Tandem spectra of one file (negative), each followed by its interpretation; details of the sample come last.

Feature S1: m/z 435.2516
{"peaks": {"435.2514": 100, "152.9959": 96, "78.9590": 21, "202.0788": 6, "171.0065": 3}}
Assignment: C21H40O7P-; most likely C21H41O7P as [M-H]-. No structure assigned. Class: Glycerophospholipids.
Assigned peaks: 78.9590 = O3P- | 152.9959 = C3H6O5P- | 435.2514 = C21H40O7P- precursor

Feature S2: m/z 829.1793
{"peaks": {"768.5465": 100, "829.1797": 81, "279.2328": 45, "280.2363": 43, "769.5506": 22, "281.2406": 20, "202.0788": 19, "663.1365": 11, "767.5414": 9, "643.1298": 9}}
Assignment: No annotation.

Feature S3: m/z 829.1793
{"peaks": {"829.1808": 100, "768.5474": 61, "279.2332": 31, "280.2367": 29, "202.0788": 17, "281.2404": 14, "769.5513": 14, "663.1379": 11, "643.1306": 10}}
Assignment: No annotation.

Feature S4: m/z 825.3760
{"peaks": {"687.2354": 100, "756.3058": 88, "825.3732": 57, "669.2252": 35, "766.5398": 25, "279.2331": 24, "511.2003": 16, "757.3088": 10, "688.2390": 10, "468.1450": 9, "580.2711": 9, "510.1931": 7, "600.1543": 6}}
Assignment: Not annotated.

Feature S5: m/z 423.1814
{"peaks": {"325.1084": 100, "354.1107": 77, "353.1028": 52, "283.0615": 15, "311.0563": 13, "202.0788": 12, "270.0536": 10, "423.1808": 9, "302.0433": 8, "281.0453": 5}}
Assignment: C25H27O6-; most likely C25H28O6 as [M-H]-. No structure assigned. Class: Benzopyrans.
Assigned peaks: 281.0453 = C16H9O5- | 283.0615 = C16H11O5- | 311.0563 = C17H11O6- | 325.1084 = C19H17O5- | 353.1028 = C20H17O6- | 354.1107 = C20H18O6-• | 423.1808 = C25H27O6- precursor

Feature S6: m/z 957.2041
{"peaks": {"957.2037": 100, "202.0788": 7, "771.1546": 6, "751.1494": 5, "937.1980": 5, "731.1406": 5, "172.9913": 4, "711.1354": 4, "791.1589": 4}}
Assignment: Not annotated.

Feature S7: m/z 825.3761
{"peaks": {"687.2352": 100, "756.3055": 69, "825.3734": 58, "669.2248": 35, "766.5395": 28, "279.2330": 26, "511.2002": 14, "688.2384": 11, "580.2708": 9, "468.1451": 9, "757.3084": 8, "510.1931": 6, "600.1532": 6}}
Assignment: Not annotated.

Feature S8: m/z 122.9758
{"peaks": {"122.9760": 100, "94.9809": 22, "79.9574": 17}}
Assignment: C2H3O4S-; most likely C2H4O4S as [M-H]-. No structure assigned. Class: Organic sulfonic acids and derivatives.
Assigned peaks: 94.9809 = CH3O3S- | 122.9760 = C2H3O4S- precursor
Ranked candidates for C2H4O4S [M-H]-: Sulfoacetaldehyde, O=CCS(=O)(=O)O (0.48) | oxirane-2-sulfonic acid, O=S(=O)(O)C1CO1 (0.04) | none of these (0.48)
